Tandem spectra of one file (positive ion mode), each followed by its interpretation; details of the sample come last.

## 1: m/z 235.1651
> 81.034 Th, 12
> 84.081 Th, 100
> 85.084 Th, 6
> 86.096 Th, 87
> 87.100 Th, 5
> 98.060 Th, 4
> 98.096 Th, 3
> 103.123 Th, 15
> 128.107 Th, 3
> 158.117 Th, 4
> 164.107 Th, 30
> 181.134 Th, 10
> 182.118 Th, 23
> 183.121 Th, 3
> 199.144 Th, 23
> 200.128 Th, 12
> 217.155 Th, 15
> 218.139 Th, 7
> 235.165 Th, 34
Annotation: C10H23N2O4+; most likely C10H22N2O4 as [M+H]+. No structure assigned. Likely class: Organooxygen compounds. (p = 0.97). Observed at 0.2 min.
Peak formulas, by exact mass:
81.034 C5H5O+ loss of C5H18N2O3
84.081 C5H10N+ loss of C5H13NO4
86.096 C5H12N+ loss of C5H11NO4
103.123 C5H15N2+ loss of C5H8O4
158.117 C8H16NO2+ loss of C2H7NO2
164.107 C10H14NO+ loss of H9NO3
181.134 C10H17N2O+ loss of 3 H2O
182.118 C10H16NO2+ loss of 2 H2O + NH3
199.144 C10H19N2O2+ loss of 2 H2O
200.128 C10H18NO3+ loss of H2O + NH3
217.155 C10H21N2O3+ loss of H2O
218.139 C10H20NO4+ loss of NH3
235.165 C10H23N2O4+ (precursor)
Ranked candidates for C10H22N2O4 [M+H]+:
1-(5-aminopentylamino)-3,4,5-trihydroxypentan-2-one, NCCCCCNCC(=O)C(O)C(O)CO 0.39
NCCCCCNCC1OC(O)C(O)C1O (in silico) 0.03
other 0.58

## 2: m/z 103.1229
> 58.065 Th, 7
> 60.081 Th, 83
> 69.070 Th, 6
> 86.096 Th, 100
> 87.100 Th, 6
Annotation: Ion formula C5H15N2+; adduct and structure open. May be an in-source fragment. (p = 1.00). Observed at 0.2 min.
Peak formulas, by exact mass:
58.065 C3H8N+ loss of C2H7N
60.081 C3H10N+ loss of C2H5N
86.096 C5H12N+ loss of NH3

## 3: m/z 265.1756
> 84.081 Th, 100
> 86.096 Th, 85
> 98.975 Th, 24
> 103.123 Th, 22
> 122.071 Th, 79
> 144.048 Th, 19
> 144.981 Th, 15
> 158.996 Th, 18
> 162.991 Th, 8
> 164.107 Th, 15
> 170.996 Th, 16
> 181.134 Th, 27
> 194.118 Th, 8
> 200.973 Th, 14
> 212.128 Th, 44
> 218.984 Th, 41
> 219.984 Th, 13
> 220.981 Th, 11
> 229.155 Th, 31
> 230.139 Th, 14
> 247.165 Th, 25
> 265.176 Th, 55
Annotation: C11H25N2O5+; most likely C11H24N2O5 as [M+H]+. No structure assigned. (p = 0.93). Observed at 0.2 min.
Peak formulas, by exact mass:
84.081 C5H10N+ loss of C6H15NO5
86.096 C5H12N+ loss of C6H13NO5
103.123 C5H15N2+ loss of C6H10O5
164.107 C10H14NO+ loss of CH11NO4
181.134 C10H17N2O+ loss of CH8O4
194.118 C11H16NO2+ loss of H9NO3
212.128 C11H18NO3+ loss of 2 H2O + NH3
229.155 C11H21N2O3+ loss of 2 H2O
230.139 C11H20NO4+ loss of H2O + NH3
247.165 C11H23N2O4+ loss of H2O
265.176 C11H25N2O5+ (precursor)
Ranked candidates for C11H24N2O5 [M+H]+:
NCCCCCNCC(=O)C(O)C(O)C(O)CO (in silico) 0.13
NCCCCCNC(C=O)C(O)C(O)C(O)CO (in silico) 0.03
other 0.84

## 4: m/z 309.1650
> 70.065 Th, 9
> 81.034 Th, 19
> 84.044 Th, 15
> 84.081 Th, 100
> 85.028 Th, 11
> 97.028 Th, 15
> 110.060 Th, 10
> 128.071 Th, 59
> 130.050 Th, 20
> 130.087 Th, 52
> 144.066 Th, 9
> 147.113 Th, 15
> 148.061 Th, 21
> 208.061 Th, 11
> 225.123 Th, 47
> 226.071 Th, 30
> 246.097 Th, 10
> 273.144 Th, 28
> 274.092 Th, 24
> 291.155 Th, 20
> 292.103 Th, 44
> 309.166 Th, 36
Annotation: C12H25N2O7+; most likely C12H24N2O7 as [M+H]+. No structure assigned. Likely class: Carboxylic acids and derivatives. (p = 0.97). Observed at 0.2 min.
Peak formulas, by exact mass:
70.065 C4H8N+
81.034 C5H5O+
84.044 C4H6NO+
84.081 C5H10N+
85.028 C4H5O2+
97.028 C5H5O2+
110.060 C6H8NO+ loss of C6H17NO6
128.071 C6H10NO2+ loss of C6H15NO5
130.050 C5H8NO3+ loss of C7H17NO4
130.087 C6H12NO2+ loss of C6H13NO5
144.066 C6H10NO3+ loss of C6H15NO4
147.113 C6H15N2O2+ loss of C6H10O5
148.061 C5H10NO4+ loss of C7H15NO3
225.123 C11H17N2O3+ loss of CH8O4
246.097 C10H16NO6+ loss of C2H9NO
273.144 C12H21N2O5+ loss of 2 H2O
291.155 C12H23N2O6+ loss of H2O
309.166 C12H25N2O7+ (precursor)
Ranked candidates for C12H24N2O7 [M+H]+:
fructosyl-lysine, NC(CCCCNCC(=O)C(O)C(O)C(O)CO)C(=O)O 0.36
NC(CCCCNCC1(O)OCC(O)C(O)C1O)C(=O)O 0.08
NCCCCC(NCC(=O)C(O)C(O)C(O)CO)C(=O)O 0.05
e-Fructoselysine, NC(CCCCNCC1(O)OC(CO)C(O)C1O)C(=O)O 0.05
NCCCCC(NCC1(O)OC(CO)C(O)C1O)C(=O)O 0.04
other 0.42

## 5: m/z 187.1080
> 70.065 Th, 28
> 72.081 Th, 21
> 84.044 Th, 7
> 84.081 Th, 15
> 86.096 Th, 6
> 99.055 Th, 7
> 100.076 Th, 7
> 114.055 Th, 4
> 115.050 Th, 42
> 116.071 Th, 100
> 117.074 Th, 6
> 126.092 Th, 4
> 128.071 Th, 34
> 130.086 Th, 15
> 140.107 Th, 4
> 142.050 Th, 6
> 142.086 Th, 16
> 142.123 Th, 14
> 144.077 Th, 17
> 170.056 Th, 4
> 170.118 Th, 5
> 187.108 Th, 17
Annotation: C8H15N2O3+; most likely C8H14N2O3 as [M+H]+. No structure assigned. (p = 0.97). Observed at 0.3 min.
Peak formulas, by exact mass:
70.065 C4H8N+ loss of C4H7NO3
72.081 C4H10N+ loss of C4H5NO3
84.044 C4H6NO+ loss of C4H9NO2
84.081 C5H10N+ loss of C3H5NO3
86.096 C5H12N+ loss of C3H3NO3
99.055 C4H7N2O+ loss of C4H8O2
100.076 C5H10NO+ loss of C3H5NO2
114.055 C5H8NO2+ loss of C3H7NO
115.050 C4H7N2O2+ loss of C4H8O
116.071 C5H10NO2+ loss of C3H5NO
126.092 C7H12NO+ loss of CH3NO2
128.071 C6H10NO2+ loss of C2H5NO
130.086 C6H12NO2+ loss of C2H3NO
142.050 C6H8NO3+ loss of C2H7N
142.086 C7H12NO2+ loss of CH3NO
187.108 C8H15N2O3+ (precursor)
Ranked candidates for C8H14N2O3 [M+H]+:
Alanyl-proline, CC(N)C(=O)N1CCCC1C(=O)O 0.47
1-[2-(methylamino)acetyl]pyrrolidine-2-carboxylic acid, CNCC(=O)N1CCCC1C(=O)O 0.04
other 0.49

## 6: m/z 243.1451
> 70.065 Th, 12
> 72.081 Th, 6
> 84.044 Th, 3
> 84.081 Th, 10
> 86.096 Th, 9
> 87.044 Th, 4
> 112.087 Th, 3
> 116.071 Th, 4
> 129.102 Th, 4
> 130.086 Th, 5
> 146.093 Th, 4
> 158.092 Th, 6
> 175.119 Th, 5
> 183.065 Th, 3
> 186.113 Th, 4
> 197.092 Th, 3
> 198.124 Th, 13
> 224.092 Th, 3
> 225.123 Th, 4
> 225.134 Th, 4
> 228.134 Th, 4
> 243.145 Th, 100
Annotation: Best ion formula, uncertain: C10H19N4O3+. Likely class: Carboxylic acids and derivatives. (p = 0.81). Observed at 0.4 min.
Peak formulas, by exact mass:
70.065 C4H8N+ loss of C6H11N3O3
72.081 C4H10N+ loss of C6H9N3O3
84.044 C4H6NO+ loss of C6H13N3O2
84.081 C5H10N+ loss of C5H9N3O3
86.096 C5H12N+ loss of C5H7N3O3
87.044 C4H7O2+ loss of C6H12N4O
112.087 C5H10N3+ loss of C5H9NO3
116.071 C5H10NO2+ loss of C5H9N3O
129.102 C6H13N2O+ loss of C4H6N2O2
130.086 C6H12NO2+ loss of C4H7N3O
146.093 C5H12N3O2+ loss of C5H7NO
158.092 C6H12N3O2+ loss of C4H7NO
175.119 C6H15N4O2+ loss of C4H4O
186.113 C9H16NO3+ loss of CH3N3
197.092 C9H13N2O3+ loss of CH6N2
198.124 C9H16N3O2+ loss of CH3NO
225.134 C10H17N4O2+ loss of H2O
243.145 C10H19N4O3+ (precursor)

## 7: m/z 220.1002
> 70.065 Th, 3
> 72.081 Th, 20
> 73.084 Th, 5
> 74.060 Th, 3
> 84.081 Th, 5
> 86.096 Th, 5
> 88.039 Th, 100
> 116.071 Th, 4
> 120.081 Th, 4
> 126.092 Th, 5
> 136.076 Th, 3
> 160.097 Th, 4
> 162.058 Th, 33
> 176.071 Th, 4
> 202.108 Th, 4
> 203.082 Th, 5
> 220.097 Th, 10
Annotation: C9H18NO3S+; most likely C9H17NO3S as [M+H]+. No structure assigned. (p = 0.97). Observed at 0.4 min.
Peak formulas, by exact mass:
72.081 C4H10N+ loss of C5H8O3S
84.081 C5H10N+ loss of C4H8O3S
86.096 C5H12N+ loss of C4H6O3S
88.039 C3H6NO2+ loss of C6H12OS
126.092 C7H12NO+ loss of C2H6O2S
160.097 C7H14NO3+ loss of C2H4S
162.058 C6H12NO2S+ loss of C3H6O

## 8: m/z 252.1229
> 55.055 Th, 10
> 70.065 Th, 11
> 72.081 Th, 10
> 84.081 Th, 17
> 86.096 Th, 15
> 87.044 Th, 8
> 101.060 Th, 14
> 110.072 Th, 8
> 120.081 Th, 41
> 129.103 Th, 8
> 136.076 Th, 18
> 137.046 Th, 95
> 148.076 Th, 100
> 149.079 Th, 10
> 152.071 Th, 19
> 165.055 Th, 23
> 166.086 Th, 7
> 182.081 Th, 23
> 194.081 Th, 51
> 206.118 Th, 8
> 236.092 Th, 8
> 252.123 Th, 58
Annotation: C13H18NO4+; most likely C13H17NO4 as [M+H]+. No structure assigned. Likely class: Carboxylic acids and derivatives. (p = 0.96). Observed at 0.4 min.
Peak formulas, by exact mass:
55.055 C4H7+ loss of C9H11NO4
70.065 C4H8N+ loss of C9H10O4
72.081 C4H10N+ loss of C9H8O4
84.081 C5H10N+ loss of C8H8O4
86.096 C5H12N+ loss of C8H6O4
87.044 C4H7O2+ loss of C9H11NO2
101.060 C5H9O2+ loss of C8H9NO2
120.081 C8H10N+ loss of C5H8O4
136.076 C8H10NO+ loss of C5H8O3
148.076 C9H10NO+ loss of C4H8O3
152.071 C8H10NO2+ loss of C5H8O2
165.055 C9H9O3+ loss of C4H9NO
166.086 C9H12NO2+ loss of C4H6O2
182.081 C9H12NO3+ loss of C4H6O
194.081 C10H12NO3+ loss of C3H6O
206.118 C12H16NO2+ loss of CH2O2
236.092 C12H14NO4+ loss of CH4
252.123 C13H18NO4+ (precursor)
Ranked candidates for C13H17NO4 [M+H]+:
N-(3-Oxobutyl)-tyrosine, CC(=O)CCNC(Cc1ccc(O)cc1)C(=O)O 0.15
Tyr-C4:0, CCCC(=O)NC(Cc1ccc(O)cc1)C(=O)O 0.05
other 0.80

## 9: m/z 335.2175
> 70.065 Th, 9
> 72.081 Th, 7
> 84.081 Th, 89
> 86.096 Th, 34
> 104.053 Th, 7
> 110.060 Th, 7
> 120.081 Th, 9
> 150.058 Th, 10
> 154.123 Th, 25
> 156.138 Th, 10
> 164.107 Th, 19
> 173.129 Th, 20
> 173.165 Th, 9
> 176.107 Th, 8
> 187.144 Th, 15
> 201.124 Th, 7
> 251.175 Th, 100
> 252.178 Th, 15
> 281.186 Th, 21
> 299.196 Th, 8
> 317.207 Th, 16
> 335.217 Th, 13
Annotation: C15H31N2O6+; most likely C15H30N2O6 as [M+H]+. No structure assigned. (p = 0.95). Observed at 0.5 min.
Peak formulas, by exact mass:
70.065 C4H8N+
72.081 C4H10N+
84.081 C5H10N+
86.096 C5H12N+
110.060 C6H8NO+
120.081 C8H10N+
154.123 C9H16NO+ loss of C6H15NO5
156.138 C9H18NO+ loss of C6H13NO5
164.107 C10H14NO+ loss of C5H17NO5
173.129 C8H17N2O2+ loss of C7H14O4
173.165 C9H21N2O+ loss of C6H10O5
176.107 C11H14NO+ loss of C4H17NO5
187.144 C9H19N2O2+ loss of C6H12O4
201.124 C9H17N2O3+ loss of C6H14O3
251.175 C14H23N2O2+ loss of CH8O4
281.186 C15H25N2O3+ loss of 3 H2O
299.196 C15H27N2O4+ loss of 2 H2O
317.207 C15H29N2O5+ loss of H2O
335.217 C15H31N2O6+ (precursor)
Ranked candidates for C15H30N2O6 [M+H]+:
CCCC(=O)NCCCCCNCC(=O)C(O)C(O)C(O)CO (in silico) 0.11
other 0.89

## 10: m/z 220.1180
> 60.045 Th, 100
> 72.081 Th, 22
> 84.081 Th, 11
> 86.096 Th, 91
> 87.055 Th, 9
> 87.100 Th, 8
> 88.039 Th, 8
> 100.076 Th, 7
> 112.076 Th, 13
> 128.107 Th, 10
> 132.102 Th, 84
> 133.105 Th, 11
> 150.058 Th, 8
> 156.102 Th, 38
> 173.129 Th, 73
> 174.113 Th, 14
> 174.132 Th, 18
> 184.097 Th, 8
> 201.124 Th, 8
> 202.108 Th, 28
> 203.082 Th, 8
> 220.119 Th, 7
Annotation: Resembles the [M+H]+ spectrum of Ser-Ile (CCC(C)C(NC(=O)C(N)CO)C(=O)O, m/z 219.1339); the precursor differs by +O -HN. That gives C9H17NO5 ([M+H]+). Reads as NH replaced by O (such as amide to acid). The scaffold is a hypothesis. Observed at 0.5 min.
Peak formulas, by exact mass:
60.045 C2H6NO+ loss of C7H12O4
72.081 C4H10N+ loss of C5H8O5
84.081 C5H10N+ loss of C4H8O5
86.096 C5H12N+ loss of C4H6O5
88.039 C3H6NO2+ loss of C6H12O3
100.076 C5H10NO+ loss of C4H8O4
128.107 C7H14NO+ loss of C2H4O4
132.102 C6H14NO2+ loss of C3H4O3
156.102 C8H14NO2+ loss of CH2O2 + H2O
174.113 C8H16NO3+ loss of CH2O2
202.108 C9H16NO4+ loss of H2O
220.119 C9H18NO5+ (precursor)

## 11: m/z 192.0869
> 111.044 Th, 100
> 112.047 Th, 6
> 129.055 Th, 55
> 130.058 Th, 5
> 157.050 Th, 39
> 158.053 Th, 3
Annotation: C7H14NO5+; most likely C7H10O5 as [M+NH4]+. No structure assigned. (p = 0.99). Observed at 0.5 min.
Peak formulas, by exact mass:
111.044 C6H7O2+ loss of CH7NO3
129.055 C6H9O3+ loss of CH5NO2
157.050 C7H9O4+ loss of H2O + NH3
Ranked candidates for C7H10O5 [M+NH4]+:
4-oxoheptanedioic acid, O=C(O)CCC(=O)CCC(=O)O 0.34
2-Oxoheptanedioic acid, O=C(O)CCCCC(=O)C(=O)O 0.05
other 0.61

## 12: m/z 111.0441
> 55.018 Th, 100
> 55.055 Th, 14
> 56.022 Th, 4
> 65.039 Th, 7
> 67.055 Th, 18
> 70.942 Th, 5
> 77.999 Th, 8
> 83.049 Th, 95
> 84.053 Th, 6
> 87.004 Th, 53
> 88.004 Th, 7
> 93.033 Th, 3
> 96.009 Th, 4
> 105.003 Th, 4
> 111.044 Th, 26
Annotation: Ion formula C6H7O2+; adduct and structure open. (p = 1.00). Observed at 0.6 min.
Peak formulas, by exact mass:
55.018 C3H3O+ loss of C3H4O
55.055 C4H7+ loss of C2O2
65.039 C5H5+ loss of CH2O2
67.055 C5H7+ loss of CO2
83.049 C5H7O+ loss of CO
111.044 C6H7O2+ (precursor)

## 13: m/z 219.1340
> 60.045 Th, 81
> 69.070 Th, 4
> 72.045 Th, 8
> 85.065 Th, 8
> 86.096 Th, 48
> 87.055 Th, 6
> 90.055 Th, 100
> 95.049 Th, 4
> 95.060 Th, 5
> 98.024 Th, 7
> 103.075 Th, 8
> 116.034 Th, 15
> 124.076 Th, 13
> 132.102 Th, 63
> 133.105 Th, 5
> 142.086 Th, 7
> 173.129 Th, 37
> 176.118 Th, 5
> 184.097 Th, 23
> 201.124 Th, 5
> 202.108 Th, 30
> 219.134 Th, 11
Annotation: C9H19N2O4+; most likely C9H18N2O4 as [M+H]+. No structure assigned. (p = 0.95). Observed at 0.6 min.
Peak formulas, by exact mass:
60.045 C2H6NO+ loss of C7H13NO3
72.045 C3H6NO+ loss of C6H13NO3
85.065 C5H9O+ loss of C4H10N2O3
86.096 C5H12N+ loss of C4H7NO4
87.055 C3H7N2O+ loss of C6H12O3
90.055 C3H8NO2+ loss of C6H11NO2
95.049 C6H7O+ loss of C3H12N2O3
95.060 C5H7N2+ loss of C4H12O4
98.024 C4H4NO2+ loss of C5H15NO2
103.075 C5H11O2+ loss of C4H8N2O2
116.034 C4H6NO3+ loss of C5H13NO
124.076 C7H10NO+ loss of C2H9NO3
132.102 C6H14NO2+ loss of C3H5NO2
142.086 C7H12NO2+ loss of C2H7NO2
173.129 C8H17N2O2+ loss of CH2O2
184.097 C9H14NO3+ loss of H2O + NH3
201.124 C9H17N2O3+ loss of H2O
202.108 C9H16NO4+ loss of NH3
219.134 C9H19N2O4+ (precursor)
Ranked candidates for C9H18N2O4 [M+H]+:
Pantothenamide, CC(C)(CO)C(O)C(=O)NCCC(N)=O 0.47
CC(C)(CN)C(O)C(=O)NCCC(=O)O 0.04
other 0.49

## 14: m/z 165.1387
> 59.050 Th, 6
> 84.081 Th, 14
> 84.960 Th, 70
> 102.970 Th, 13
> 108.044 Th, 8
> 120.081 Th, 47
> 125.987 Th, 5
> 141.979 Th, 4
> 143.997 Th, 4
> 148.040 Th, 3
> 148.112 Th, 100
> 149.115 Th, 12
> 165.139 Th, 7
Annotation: Ion formula C10H17N2+; adduct and structure open. (p = 0.99). Observed at 0.7 min.
Peak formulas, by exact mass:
84.081 C5H10N+ loss of C5H7N
120.081 C8H10N+ loss of C2H7N
148.112 C10H14N+ loss of NH3
165.139 C10H17N2+ (precursor)
Ranked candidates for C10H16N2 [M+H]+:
2-(1-methylpyrrol-2-yl)piperidine, Cn1cccc1C1CCCCN1 0.14
other 0.86

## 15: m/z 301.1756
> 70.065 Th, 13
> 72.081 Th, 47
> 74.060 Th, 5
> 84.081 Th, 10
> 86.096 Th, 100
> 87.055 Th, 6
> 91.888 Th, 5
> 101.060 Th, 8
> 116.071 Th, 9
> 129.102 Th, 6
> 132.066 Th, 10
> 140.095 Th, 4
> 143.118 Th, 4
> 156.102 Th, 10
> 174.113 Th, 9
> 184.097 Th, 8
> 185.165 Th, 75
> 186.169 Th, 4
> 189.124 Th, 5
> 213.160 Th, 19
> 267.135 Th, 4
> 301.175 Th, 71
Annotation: Ion formula C14H25N2O5+; adduct and structure open. (p = 0.93). Observed at 0.7 min.
Peak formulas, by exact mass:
70.065 C4H8N+
72.081 C4H10N+
74.060 C3H8NO+
84.081 C5H10N+
86.096 C5H12N+
87.055 C3H7N2O+
101.060 C5H9O2+
116.071 C5H10NO2+ loss of C9H15NO3
129.102 C6H13N2O+ loss of C8H12O4
132.066 C5H10NO3+ loss of C9H15NO2
143.118 C7H15N2O+ loss of C7H10O4
156.102 C8H14NO2+ loss of C6H11NO3
174.113 C8H16NO3+ loss of C6H9NO2
184.097 C9H14NO3+ loss of C5H11NO2
185.165 C10H21N2O+ loss of C4H4O4
189.124 C8H17N2O3+ loss of C6H8O2
213.160 C11H21N2O2+ loss of C3H4O3
301.175 C14H25N2O5+ (precursor)

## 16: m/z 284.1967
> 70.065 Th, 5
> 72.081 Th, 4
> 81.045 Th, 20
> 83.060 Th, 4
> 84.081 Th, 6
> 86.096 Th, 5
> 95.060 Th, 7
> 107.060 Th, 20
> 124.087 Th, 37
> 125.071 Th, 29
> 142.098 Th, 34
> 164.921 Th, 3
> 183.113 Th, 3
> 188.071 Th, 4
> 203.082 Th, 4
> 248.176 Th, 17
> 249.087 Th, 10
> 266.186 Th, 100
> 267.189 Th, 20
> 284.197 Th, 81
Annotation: C14H26N3O3+; most likely C14H25N3O3 as [M+H]+. No structure assigned. (p = 0.96). Observed at 0.8 min.
Peak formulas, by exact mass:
70.065 C4H8N+
81.045 C4H5N2+
84.081 C5H10N+
86.096 C5H12N+ loss of C9H14N2O3
95.060 C5H7N2+ loss of C9H19NO3
107.060 C6H7N2+ loss of C8H19NO3
124.087 C6H10N3+ loss of C8H16O3
125.071 C6H9N2O+ loss of C8H17NO2
142.098 C6H12N3O+ loss of C8H14O2
248.176 C14H22N3O+ loss of 2 H2O
266.186 C14H24N3O2+ loss of H2O
284.197 C14H26N3O3+ (precursor)
Ranked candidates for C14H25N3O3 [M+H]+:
CCCCCC(O)CC(=O)NC(CO)Cc1cnc[nH]1 (in silico) 0.07
CCC(O)CCCCC(=O)NC(CO)Cc1cnc[nH]1 (in silico) 0.03
O=C(CCCCCCCO)NC(CO)Cc1cnc[nH]1 (in silico) 0.03
other 0.87

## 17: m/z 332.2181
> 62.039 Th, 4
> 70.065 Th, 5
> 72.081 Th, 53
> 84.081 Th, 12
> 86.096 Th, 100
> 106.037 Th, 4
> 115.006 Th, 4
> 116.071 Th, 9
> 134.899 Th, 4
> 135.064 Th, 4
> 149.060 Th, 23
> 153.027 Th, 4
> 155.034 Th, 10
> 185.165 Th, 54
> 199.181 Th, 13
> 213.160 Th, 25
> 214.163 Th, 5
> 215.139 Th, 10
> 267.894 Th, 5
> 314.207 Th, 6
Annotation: C15H30N3O5+; most likely C15H29N3O5 as [M+H]+. No structure assigned. (p = 0.96). Observed at 0.8 min.
Peak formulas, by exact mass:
70.065 C4H8N+
72.081 C4H10N+
84.081 C5H10N+
86.096 C5H12N+
116.071 C5H10NO2+
149.060 C9H9O2+ loss of C6H21N3O3
155.034 C7H7O4+ loss of C8H23N3O
185.165 C10H21N2O+ loss of C5H9NO4
199.181 C11H23N2O+ loss of C4H7NO4
213.160 C11H21N2O2+ loss of C4H9NO3
215.139 C10H19N2O3+ loss of C5H11NO2
314.207 C15H28N3O4+ loss of H2O
Ranked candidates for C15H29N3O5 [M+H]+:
Leu-Val-Thr, CC(C)CC(N)C(=O)NC(C(=O)NC(C(=O)O)C(C)O)C(C)C 0.09
Ile-Val-Thr, CCC(C)C(N)C(=O)NC(C(=O)NC(C(=O)O)C(C)O)C(C)C 0.03
other 0.88

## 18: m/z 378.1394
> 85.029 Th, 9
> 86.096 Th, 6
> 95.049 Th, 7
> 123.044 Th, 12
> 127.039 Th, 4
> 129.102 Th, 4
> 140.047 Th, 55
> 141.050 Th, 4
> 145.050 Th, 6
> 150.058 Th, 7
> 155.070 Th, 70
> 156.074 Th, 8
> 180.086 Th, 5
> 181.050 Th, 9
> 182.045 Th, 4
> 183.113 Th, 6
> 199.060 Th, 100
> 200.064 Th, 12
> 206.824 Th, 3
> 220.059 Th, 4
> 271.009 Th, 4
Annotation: Ion formula C15H24NO10+; adduct and structure open. (p = 1.00). Observed at 1.0 min.
Peak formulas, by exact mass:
85.029 C4H5O2+
95.049 C6H7O+
123.044 C7H7O2+
140.047 C7H8O3+•
145.050 C6H9O4+
155.070 C8H11O3+
180.086 C6H14NO5+ loss of C9H10O5
181.050 C9H9O4+ loss of C6H15NO6
199.060 C9H11O5+ loss of C6H13NO5

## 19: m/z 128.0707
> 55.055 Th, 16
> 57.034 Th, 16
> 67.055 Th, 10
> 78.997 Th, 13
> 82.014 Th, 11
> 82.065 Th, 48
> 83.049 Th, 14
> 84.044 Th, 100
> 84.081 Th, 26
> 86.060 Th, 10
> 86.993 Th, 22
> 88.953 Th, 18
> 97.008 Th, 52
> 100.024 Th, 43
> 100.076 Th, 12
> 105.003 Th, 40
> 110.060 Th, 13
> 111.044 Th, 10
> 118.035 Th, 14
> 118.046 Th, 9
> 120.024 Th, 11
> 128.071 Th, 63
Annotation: Ion formula C6H10NO2+; adduct and structure open. (p = 0.99). Observed at 1.0 min.
Peak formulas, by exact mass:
55.055 C4H7+ loss of C2H3NO2
57.034 C3H5O+ loss of C3H5NO
67.055 C5H7+ loss of CH3NO2
82.065 C5H8N+ loss of CH2O2
83.049 C5H7O+ loss of CH3NO
84.044 C4H6NO+ loss of C2H4O
84.081 C5H10N+ loss of CO2
86.060 C4H8NO+ loss of C2H2O
100.076 C5H10NO+ loss of CO
110.060 C6H8NO+ loss of H2O
111.044 C6H7O2+ loss of NH3
128.071 C6H10NO2+ (precursor)

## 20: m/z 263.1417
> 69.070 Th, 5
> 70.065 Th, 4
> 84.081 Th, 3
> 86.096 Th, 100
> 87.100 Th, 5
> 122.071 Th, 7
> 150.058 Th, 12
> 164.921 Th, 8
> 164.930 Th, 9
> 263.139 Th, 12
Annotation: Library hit: H-Ile-Met-OH; C11H22N2O3S; [M+H]+; CCC(C)C(N)C(=O)NC(CCSC)C(=O)O. A positional isomer or stereoisomer could give the same spectrum. Observed at 1.0 min.
Peak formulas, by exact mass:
69.070 C5H9+ loss of C6H14N2O3S
70.065 C4H8N+ loss of C7H15NO3S
84.081 C5H10N+ loss of C6H13NO3S
86.096 C5H12N+ loss of C6H11NO3S
150.058 C5H12NO2S+ loss of C6H11NO

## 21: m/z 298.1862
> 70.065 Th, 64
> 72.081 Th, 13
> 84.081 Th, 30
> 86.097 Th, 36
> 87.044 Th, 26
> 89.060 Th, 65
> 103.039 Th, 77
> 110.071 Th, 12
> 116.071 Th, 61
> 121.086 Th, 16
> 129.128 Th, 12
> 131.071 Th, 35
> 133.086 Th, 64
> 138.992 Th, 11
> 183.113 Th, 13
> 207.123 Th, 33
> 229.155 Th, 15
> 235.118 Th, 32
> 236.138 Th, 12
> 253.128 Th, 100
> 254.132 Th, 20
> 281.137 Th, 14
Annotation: Ion formula C12H28NO7+; adduct and structure open. (p = 0.95). Observed at 1.0 min.
Peak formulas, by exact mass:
87.044 C4H7O2+
89.060 C4H9O2+
103.039 C4H7O3+ loss of C8H21NO4
121.086 C5H13O3+ loss of C7H15NO4
129.128 C8H17O+ loss of C4H11NO6
131.071 C6H11O3+ loss of C6H17NO4
133.086 C6H13O3+ loss of C6H15NO4
207.123 C9H19O5+ loss of C3H9NO2
235.118 C10H19O6+ loss of C2H9NO
253.128 C10H21O7+ loss of C2H7N

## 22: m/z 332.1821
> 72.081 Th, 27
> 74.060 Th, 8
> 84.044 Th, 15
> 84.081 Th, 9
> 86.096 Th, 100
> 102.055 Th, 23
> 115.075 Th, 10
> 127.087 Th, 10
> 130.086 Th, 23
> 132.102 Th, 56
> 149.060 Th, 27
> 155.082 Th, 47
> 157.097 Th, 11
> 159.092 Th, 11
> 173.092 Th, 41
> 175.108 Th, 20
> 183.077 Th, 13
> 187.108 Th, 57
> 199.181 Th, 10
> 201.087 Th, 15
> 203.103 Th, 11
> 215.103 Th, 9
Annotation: C14H26N3O6+; most likely C14H25N3O6 as [M+H]+. No structure assigned. (p = 0.98). Observed at 1.0 min.
Peak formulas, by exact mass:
72.081 C4H10N+
74.060 C3H8NO+
84.044 C4H6NO+
84.081 C5H10N+
86.096 C5H12N+
102.055 C4H8NO2+
115.075 C6H11O2+
127.087 C6H11N2O+
130.086 C6H12NO2+
132.102 C6H14NO2+
149.060 C9H9O2+ loss of C5H17N3O4
155.082 C7H11N2O2+ loss of C7H15NO4
157.097 C7H13N2O2+ loss of C7H13NO4
159.092 C10H11N2+ loss of C4H15NO6
173.092 C7H13N2O3+ loss of C7H13NO3
175.108 C7H15N2O3+ loss of C7H11NO3
183.077 C8H11N2O3+ loss of C6H15NO3
187.108 C8H15N2O3+ loss of C6H11NO3
199.181 C11H23N2O+ loss of C3H3NO5
201.087 C8H13N2O4+ loss of C6H13NO2
203.103 C8H15N2O4+ loss of C6H11NO2
215.103 C9H15N2O4+ loss of C5H11NO2

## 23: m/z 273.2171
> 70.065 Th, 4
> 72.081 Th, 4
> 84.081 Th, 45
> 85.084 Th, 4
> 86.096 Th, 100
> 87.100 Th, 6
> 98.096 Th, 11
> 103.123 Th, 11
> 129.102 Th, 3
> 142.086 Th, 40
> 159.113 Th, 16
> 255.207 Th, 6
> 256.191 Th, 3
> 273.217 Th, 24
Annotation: C14H29N2O3+; most likely C14H28N2O3 as [M+H]+. No structure assigned. (p = 0.89). Observed at 1.1 min.
Peak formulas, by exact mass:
70.065 C4H8N+
84.081 C5H10N+ loss of C9H19NO3
86.096 C5H12N+ loss of C9H17NO3
98.096 C6H12N+ loss of C8H17NO3
103.123 C5H15N2+ loss of C9H14O3
142.086 C7H12NO2+ loss of C7H17NO
159.113 C7H15N2O2+ loss of C7H14O
255.207 C14H27N2O2+ loss of H2O
273.217 C14H29N2O3+ (precursor)

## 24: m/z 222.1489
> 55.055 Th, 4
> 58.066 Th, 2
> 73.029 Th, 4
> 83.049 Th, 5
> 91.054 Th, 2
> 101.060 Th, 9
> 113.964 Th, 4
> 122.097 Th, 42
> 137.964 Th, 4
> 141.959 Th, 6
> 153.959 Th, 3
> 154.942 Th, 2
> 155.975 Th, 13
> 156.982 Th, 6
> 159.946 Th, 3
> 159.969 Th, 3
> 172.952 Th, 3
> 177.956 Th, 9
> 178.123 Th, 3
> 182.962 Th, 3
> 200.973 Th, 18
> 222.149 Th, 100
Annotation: Ion formula C13H20NO2+; adduct and structure open. (p = 0.98). Observed at 1.4 min.
Peak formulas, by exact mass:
55.055 C4H7+ loss of C9H13NO2
58.066 C3H8N+ loss of C10H12O2
73.029 C3H5O2+ loss of C10H15N
83.049 C5H7O+ loss of C8H13NO
91.054 C7H7+ loss of C6H13NO2
101.060 C5H9O2+ loss of C8H11N
122.097 C8H12N+ loss of C5H8O2
178.123 C11H16NO+ loss of C2H4O
222.149 C13H20NO2+ (precursor)

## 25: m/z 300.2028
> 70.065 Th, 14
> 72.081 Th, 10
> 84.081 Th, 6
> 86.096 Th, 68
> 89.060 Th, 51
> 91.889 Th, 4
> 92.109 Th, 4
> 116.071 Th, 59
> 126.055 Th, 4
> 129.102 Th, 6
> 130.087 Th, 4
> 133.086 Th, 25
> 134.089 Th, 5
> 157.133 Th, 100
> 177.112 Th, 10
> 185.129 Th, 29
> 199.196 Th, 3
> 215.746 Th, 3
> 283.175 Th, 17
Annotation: Best ion formula, uncertain: C13H26N5O3+. (p = 0.63). Observed at 2.0 min.
Peak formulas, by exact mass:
70.065 C4H8N+
72.081 C4H10N+
84.081 C5H10N+
86.096 C5H12N+
116.071 C5H10NO2+ loss of C8H16N4O
129.102 C6H13N2O+ loss of C7H13N3O2
157.133 C8H17N2O+ loss of C5H9N3O2
185.129 C9H17N2O2+ loss of C4H9N3O
